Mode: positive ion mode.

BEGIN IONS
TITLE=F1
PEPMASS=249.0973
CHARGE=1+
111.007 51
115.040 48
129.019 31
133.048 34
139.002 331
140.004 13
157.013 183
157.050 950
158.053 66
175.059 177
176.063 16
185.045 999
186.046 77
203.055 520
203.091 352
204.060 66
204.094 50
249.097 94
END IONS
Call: C10H17O7+; most likely C10H16O7 as [M+H]+. No structure assigned. Class: Carboxylic acids and derivatives. tR 2.8 min.
Possible structures for C10H16O7 [M+H]+ (probability): CCOC(=O)CC(O)(CC(=O)OCC)C(=O)O, p=24%; 5-ethoxy-3-ethoxycarbonyl-3-hydroxy-5-oxopentanoic acid, CCOC(=O)CC(O)(CC(=O)O)C(=O)OCC, p=13%; 2-ethoxy-2-(2-ethoxy-2-oxoethyl)butanedioic acid, CCOC(=O)CC(CC(=O)O)(OCC)C(=O)O, p=4%; not listed, p=59%
Peak formulas, by exact mass: 249.097 = C10H17O7+ (precursor); 203.091 = C9H15O5+ loss of CH2O2; 203.055 = C8H11O6+ loss of C2H6O; 185.045 = C8H9O5+ loss of C2H8O2; 175.059 = C7H11O5+ loss of C3H6O2; 157.050 = C7H9O4+ loss of C3H8O3; 111.007 = C5H3O3+ loss of C5H14O4

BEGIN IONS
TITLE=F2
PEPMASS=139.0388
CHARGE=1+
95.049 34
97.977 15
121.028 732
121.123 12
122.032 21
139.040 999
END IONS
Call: C7H7O3+; most likely C7H6O3 as [M+H]+. No structure assigned. tR 3.1 min.
Possible structures for C7H6O3 [M+H]+ (probability): Salicylic acid, O=C(O)c1ccccc1O, p=23%; not listed, p=77%
Peak formulas, by exact mass: 139.040 = C7H7O3+ (precursor); 121.028 = C7H5O2+ loss of H2O; 95.049 = C6H7O+ loss of CO2

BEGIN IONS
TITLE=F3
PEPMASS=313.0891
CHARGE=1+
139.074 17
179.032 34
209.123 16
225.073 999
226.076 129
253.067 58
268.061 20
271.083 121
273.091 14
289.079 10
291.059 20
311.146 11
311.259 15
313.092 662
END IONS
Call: C12H18NaO8+; most likely C12H18O8 as [M+Na]+. No structure assigned. Class: Carboxylic acids and derivatives. tR 3.6 min.
Possible structures for C12H18O8 [M+Na]+ (probability): CCOC(=O)CC(O)(CC(=O)OCC)C(=O)OC(C)=O, p=18%; CCOC(=O)CC(O)(CC(=O)OC(C)=O)C(=O)OCC, p=8%; 3-acetyloxy-5-ethoxy-3-ethoxycarbonyl-5-oxopentanoic acid, CCOC(=O)CC(CC(=O)O)(OC(C)=O)C(=O)OCC, p=8%; triethyl acetyloxymethanetricarboxylate, CCOC(=O)C(OC(C)=O)(C(=O)OCC)C(=O)OCC, p=3%; not listed, p=63%
Peak formulas, by exact mass: 313.092 = C12H18NaO8+ (precursor); 271.083 = C12H15O7+ loss of H3NaO; 253.067 = C10H14NaO6+ loss of C2H4O2; 225.073 = C9H14NaO5+ loss of C3H4O3

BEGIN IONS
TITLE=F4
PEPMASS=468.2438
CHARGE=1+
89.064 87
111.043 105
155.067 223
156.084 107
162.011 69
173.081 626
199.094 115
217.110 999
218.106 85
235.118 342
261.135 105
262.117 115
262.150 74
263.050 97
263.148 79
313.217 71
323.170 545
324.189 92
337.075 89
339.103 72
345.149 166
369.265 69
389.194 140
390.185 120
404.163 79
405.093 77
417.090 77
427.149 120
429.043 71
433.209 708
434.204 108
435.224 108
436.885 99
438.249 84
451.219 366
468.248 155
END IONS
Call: Composition C20H38NO11+; not identified further. Class: Carboxylic acids and derivatives. tR 3.6 min.
Peak formulas, by exact mass: 468.248 = C20H38NO11+ (precursor); 451.219 = C20H35O11+ loss of NH3; 434.204 = C19H32NO10+ loss of CH6O; 433.209 = C20H33O10+ loss of H2O + NH3; 323.170 = C14H27O8+ loss of C6H11NO3; 263.148 = C12H23O6+; 261.135 = C12H21O6+; 235.118 = C10H19O6+; 217.110 = C13H15NO2+•; 173.081 = C8H13O4+; 111.043 = C6H7O2+

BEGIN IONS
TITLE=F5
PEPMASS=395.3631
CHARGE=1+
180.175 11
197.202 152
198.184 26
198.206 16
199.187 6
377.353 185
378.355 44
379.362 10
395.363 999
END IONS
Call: Composition C24H47N2O2+; not identified further. tR 5.7 min.
Possible structures for C24H46N2O2 [M+H]+ (probability): 1,14-diazacyclohexacosane-2,15-dione, O=C1CCCCCCCCCCCNC(=O)CCCCCCCCCCCN1, p=21%; not listed, p=79%
Peak formulas, by exact mass: 395.363 = C24H47N2O2+ (precursor); 377.353 = C24H45N2O+ loss of H2O; 198.184 = C12H24NO+ loss of C12H23NO; 197.202 = C12H25N2+ loss of C12H22O2; 180.175 = C12H22N+

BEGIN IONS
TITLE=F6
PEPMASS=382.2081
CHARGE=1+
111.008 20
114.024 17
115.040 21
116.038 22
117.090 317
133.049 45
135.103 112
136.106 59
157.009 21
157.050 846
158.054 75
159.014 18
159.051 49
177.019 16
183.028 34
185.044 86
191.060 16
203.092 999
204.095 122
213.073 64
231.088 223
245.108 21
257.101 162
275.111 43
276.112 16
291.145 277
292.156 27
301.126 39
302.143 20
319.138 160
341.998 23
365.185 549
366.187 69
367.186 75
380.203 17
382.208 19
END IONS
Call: C16H32NO9+; most likely C16H28O9 as [M+NH4]+. No structure assigned. tR 4.0 min.
Peak formulas, by exact mass: 319.138 = C14H23O8+ loss of C2H9NO; 291.145 = C13H23O7+ loss of C3H9NO2; 203.092 = C9H15O5+ loss of C7H17NO4; 185.044 = C8H9O5+ loss of C8H23NO4; 157.050 = C7H9O4+; 133.049 = C5H9O4+; 117.090 = C6H13O2+

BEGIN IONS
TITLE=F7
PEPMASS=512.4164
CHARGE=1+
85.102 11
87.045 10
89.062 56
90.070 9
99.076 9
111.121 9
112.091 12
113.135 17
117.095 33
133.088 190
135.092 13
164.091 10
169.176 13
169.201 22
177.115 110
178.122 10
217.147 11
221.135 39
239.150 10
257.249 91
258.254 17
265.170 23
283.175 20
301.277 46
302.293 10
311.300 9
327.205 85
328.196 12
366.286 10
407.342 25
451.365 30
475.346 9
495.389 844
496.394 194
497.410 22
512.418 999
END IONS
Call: Composition C26H58NO8+; not identified further. Class: Organooxygen compounds. tR 6.6 min.
Peak formulas, by exact mass: 512.418 = C26H58NO8+ (precursor); 495.389 = C26H55O8+ loss of NH3; 257.249 = C16H33O2+; 177.115 = C11H15NO+•

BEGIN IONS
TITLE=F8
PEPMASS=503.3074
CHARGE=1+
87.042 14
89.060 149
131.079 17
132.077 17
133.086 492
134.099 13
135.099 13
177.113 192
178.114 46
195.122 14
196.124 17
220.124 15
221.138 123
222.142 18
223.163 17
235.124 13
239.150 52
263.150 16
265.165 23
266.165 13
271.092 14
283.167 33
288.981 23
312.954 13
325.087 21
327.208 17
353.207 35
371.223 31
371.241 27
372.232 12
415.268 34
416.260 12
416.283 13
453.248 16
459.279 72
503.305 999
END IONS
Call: Composition C22H47O12+; not identified further. Class: Organooxygen compounds. tR 2.9 min.
Peak formulas, by exact mass: 503.305 = C22H47O12+ (precursor); 459.279 = C20H43O11+ loss of C2H4O; 371.241 = C20H35O6+ loss of C2H12O6; 265.165 = C12H25O6+; 239.150 = C10H23O6+; 221.138 = C10H21O5+; 177.113 = C8H17O4+; 133.086 = C6H13O3+; 89.060 = C4H9O2+

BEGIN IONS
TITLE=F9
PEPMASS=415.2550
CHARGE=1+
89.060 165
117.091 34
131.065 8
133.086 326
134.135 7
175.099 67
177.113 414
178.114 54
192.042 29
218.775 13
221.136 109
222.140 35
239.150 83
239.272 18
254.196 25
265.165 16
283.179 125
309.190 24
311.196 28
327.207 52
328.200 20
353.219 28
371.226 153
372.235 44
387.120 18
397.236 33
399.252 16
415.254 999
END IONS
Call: [M+H]+, C18H38O10, OCCOCCOCCOCCOCCOCCOCCOCCOCCO, Nonaethylene glycol [level 2] Isomers are not excluded. Compound class: Organic oxygen compounds / Organooxygen compounds. tR 2.7 min.
Peak formulas, by exact mass: 415.254 = C18H39O10+ (precursor); 371.226 = C16H35O9+ loss of C2H4O; 353.219 = C16H33O8+ (*CCOCCOCCOCCOCCOCCOCCOCCO); 309.190 = C14H29O7+ (*CCOCCOCCOCCOCCOCCOCCO); 265.165 = C12H25O6+ (*CCOCCOCCOCCOCCOCCO); 239.150 = C10H23O6+ (*OCCOCCOCCOCCOCCO); 177.113 = C8H17O4+ (*CCOCCOCCOCCO); 133.086 = C6H13O3+ (*CCOCCOCCO); 89.060 = C4H9O2+ (*CCOCCO)

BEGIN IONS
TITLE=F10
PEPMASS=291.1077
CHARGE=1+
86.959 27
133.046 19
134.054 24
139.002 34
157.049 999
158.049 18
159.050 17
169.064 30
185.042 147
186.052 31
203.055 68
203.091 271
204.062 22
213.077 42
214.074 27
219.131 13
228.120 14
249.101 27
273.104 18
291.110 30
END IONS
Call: Composition C12H19O8+; not identified further. Class: Carboxylic acids and derivatives. tR 3.6 min.
Peak formulas, by exact mass: 291.110 = C12H19O8+ (precursor); 213.077 = C10H13O5+ loss of C2H6O3; 203.091 = C9H15O5+ loss of C3H4O3; 203.055 = C8H11O6+ loss of C4H8O2; 157.049 = C7H9O4+ loss of C5H10O4

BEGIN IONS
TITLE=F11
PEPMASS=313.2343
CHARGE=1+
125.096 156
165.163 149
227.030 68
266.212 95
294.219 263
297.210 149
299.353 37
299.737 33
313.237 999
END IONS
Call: C16H34NaO4+; most likely C16H34O4 as [M+Na]+. No structure assigned. This ion alone may not settle the call. tR 5.9 min.
Peak formulas, by exact mass: 313.237 = C16H34NaO4+ (precursor); 165.163 = C12H21+ loss of C4H13NaO4; 125.096 = C8H13O+ loss of C8H21NaO3

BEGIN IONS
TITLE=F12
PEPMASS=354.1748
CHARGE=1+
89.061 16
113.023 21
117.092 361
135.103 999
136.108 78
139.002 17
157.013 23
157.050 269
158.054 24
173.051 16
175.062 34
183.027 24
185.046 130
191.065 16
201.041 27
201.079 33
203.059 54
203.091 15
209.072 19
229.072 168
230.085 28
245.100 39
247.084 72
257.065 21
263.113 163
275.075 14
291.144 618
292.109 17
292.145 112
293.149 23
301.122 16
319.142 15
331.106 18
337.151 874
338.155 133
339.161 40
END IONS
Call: C14H28NO9+; most likely C14H24O9 as [M+NH4]+. No structure assigned. tR 3.2 min.
Possible structures for C14H24O9 [M+NH4]+ (probability): CCOCCOCCOC(=O)CC(O)(CC(=O)OCC)C(=O)O, p=49%; not listed, p=51%
Peak formulas, by exact mass: 337.151 = C14H25O9+ loss of NH3; 291.144 = C13H23O7+ loss of CH5NO2; 263.113 = C11H19O7+ loss of C3H9NO2; 185.046 = C8H9O5+ loss of C6H19NO4; 157.050 = C7H9O4+ loss of C7H19NO5; 135.103 = C6H15O3+; 117.092 = C6H13O2+

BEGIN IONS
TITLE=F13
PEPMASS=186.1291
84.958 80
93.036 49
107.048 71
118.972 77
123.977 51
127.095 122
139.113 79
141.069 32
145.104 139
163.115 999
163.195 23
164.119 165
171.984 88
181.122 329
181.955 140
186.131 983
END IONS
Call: Unknown. tR 3.9 min.

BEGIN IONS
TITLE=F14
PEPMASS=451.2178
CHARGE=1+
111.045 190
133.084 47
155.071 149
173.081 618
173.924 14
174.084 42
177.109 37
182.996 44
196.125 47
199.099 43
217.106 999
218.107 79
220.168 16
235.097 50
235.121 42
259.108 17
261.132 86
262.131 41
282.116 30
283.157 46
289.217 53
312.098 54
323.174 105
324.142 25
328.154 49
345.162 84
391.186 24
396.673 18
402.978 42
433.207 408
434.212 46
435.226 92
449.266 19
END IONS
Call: C20H35O11+; most likely C20H34O11 as [M+H]+. No structure assigned. Class: Carboxylic acids and derivatives. tR 3.6 min.
Possible structures for C20H34O11 [M+H]+ (probability): O=C(O)CCCCC(=O)OCCOCCOC(=O)CCCCC(=O)OCCOCCO (in silico), p=6%; O=C(CCCCC(=O)OCCOCCOC(=O)CCCCC(=O)OCCO)OCCO (in silico), p=4%; not listed, p=90%
Peak formulas, by exact mass: 433.207 = C20H33O10+ loss of H2O; 261.132 = C12H21O6+ loss of C8H14O5; 235.097 = C13H15O4+; 217.106 = C10H17O5+; 173.081 = C8H13O4+; 155.071 = C8H11O3+

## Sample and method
Organism or sample type: Homo sapiens
Instrument: maXis
Preparation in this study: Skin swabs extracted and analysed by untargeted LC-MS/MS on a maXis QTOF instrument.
Run details: material: skin swab; clinical group: psoriasis
Study: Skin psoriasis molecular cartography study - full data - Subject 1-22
